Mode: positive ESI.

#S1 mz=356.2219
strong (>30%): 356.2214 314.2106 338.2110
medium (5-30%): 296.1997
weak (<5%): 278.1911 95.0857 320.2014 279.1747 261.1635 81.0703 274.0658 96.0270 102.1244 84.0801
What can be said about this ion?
Ion formula C22H30NO3+; adduct and structure open. Confidence 1.00. RT = 1.5 min.
Peak assignments: 81.0703 C6H9+; 84.0801 C5H10N+; 95.0857 C7H11+; 261.1635 C20H21+ loss of C2H9NO3; 278.1911 C20H24N+ loss of C2H6O3; 279.1747 C20H23O+ loss of C2H7NO2; 296.1997 C20H26NO+ loss of C2H4O2; 314.2106 C20H28NO2+ loss of C2H2O; 320.2014 C22H26NO+ loss of 2 H2O; 338.2110 C22H28NO2+ loss of H2O; 356.2214 C22H30NO3+ precursor

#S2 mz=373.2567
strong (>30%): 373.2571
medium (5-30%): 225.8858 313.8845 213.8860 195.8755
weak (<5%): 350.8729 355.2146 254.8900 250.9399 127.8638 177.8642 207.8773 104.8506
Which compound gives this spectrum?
Unknown. RT = 0.9 min

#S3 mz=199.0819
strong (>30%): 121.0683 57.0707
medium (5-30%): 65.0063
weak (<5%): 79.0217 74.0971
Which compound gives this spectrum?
Unknown. RT = 0.9 min

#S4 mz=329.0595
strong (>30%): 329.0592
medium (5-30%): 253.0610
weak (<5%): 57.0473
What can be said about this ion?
Likely formula C11H18N2O4S2 ([M+Na]+, ion C11H18N2NaO4S2+). Another ion of the same compound would help confirm this. Confidence 0.93. RT = 1.5 min.
Peak assignments: 253.0610 C9H14N2NaO3S+ loss of C2H4OS; 329.0592 C11H18N2NaO4S2+ precursor

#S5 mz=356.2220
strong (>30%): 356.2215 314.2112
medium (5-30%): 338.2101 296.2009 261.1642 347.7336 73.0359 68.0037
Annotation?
Ion formula C22H30NO3+; adduct and structure open. Confidence 1.00. RT = 1.5 min.
Peak assignments: 261.1642 C20H21+ loss of C2H9NO3; 296.2009 C20H26NO+ loss of C2H4O2; 314.2112 C20H28NO2+ loss of C2H2O; 338.2101 C22H28NO2+ loss of H2O; 356.2215 C22H30NO3+ precursor

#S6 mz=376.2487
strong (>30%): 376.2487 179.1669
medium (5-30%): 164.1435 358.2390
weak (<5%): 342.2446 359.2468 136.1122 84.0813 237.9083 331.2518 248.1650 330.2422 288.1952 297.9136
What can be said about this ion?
Likely formula C22H33NO4 ([M+H]+, ion C22H34NO4+). Confidence 0.93. RT = 0.9 min.
Peak assignments: 84.0813 C5H10N+; 136.1122 C9H14N+; 164.1435 C11H18N+; 248.1650 C15H22NO2+; 288.1952 C18H26NO2+ loss of C4H8O2; 330.2422 C21H32NO2+ loss of CH2O2; 358.2390 C22H32NO3+ loss of H2O; 359.2468 C22H33NO3+•; 376.2487 C22H34NO4+ precursor

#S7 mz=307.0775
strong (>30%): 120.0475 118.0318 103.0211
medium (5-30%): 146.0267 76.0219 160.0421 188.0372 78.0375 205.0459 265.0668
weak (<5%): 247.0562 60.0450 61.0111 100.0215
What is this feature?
Likely formula C11H18N2O4S2 ([M+H]+, ion C11H19N2O4S2+). Class: Carboxylic acids and derivatives. Confidence 1.00. RT = 1.5 min.
Peak assignments: 76.0219 C2H6NS+; 78.0375 C2H8NS+; 103.0211 C4H7OS+; 118.0318 C4H8NOS+; 120.0475 C4H10NOS+; 146.0267 C5H8NO2S+; 160.0421 C6H10NO2S+; 188.0372 C7H10NO3S+; 205.0459 C7H13N2OS2+; 265.0668 C9H17N2O3S2+ loss of C2H2O
Chance of each structure for C11H18N2O4S2 [M+H]+: CC(=O)NC(CSC(C)=O)C(=O)NCCSC(C)=O: 0.18; not listed: 0.82

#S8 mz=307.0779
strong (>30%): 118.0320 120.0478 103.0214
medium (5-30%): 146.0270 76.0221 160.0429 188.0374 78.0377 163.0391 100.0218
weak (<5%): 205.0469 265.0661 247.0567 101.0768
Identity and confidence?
Likely formula C11H18N2O4S2 ([M+H]+, ion C11H19N2O4S2+). Class: Carboxylic acids and derivatives. Confidence 1.00. RT = 1.5 min.
Peak assignments: 76.0221 C2H6NS+; 78.0377 C2H8NS+; 100.0218 C4H6NS+; 103.0214 C4H7OS+; 118.0320 C4H8NOS+; 120.0478 C4H10NOS+; 146.0270 C5H8NO2S+; 160.0429 C6H10NO2S+; 163.0391 C9H7O3+; 188.0374 C7H10NO3S+; 205.0469 C7H13N2OS2+
Chance of each structure for C11H18N2O4S2 [M+H]+: CC(=O)NC(CSC(C)=O)C(=O)NCCSC(C)=O: 0.18; not listed: 0.82

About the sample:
MS platform: LTQ Orbitrap
Preparation in this study: Pure compounds analysed by LC-MS/MS on an LTQ Orbitrap in positive ion mode.
Sample metadata: run type: standard; material: pure plant-isolated natural compound; method: LTQ Orbitrap, positive mode
Title: MSMS-Chooser-[PF078-Stds-01]
Accession: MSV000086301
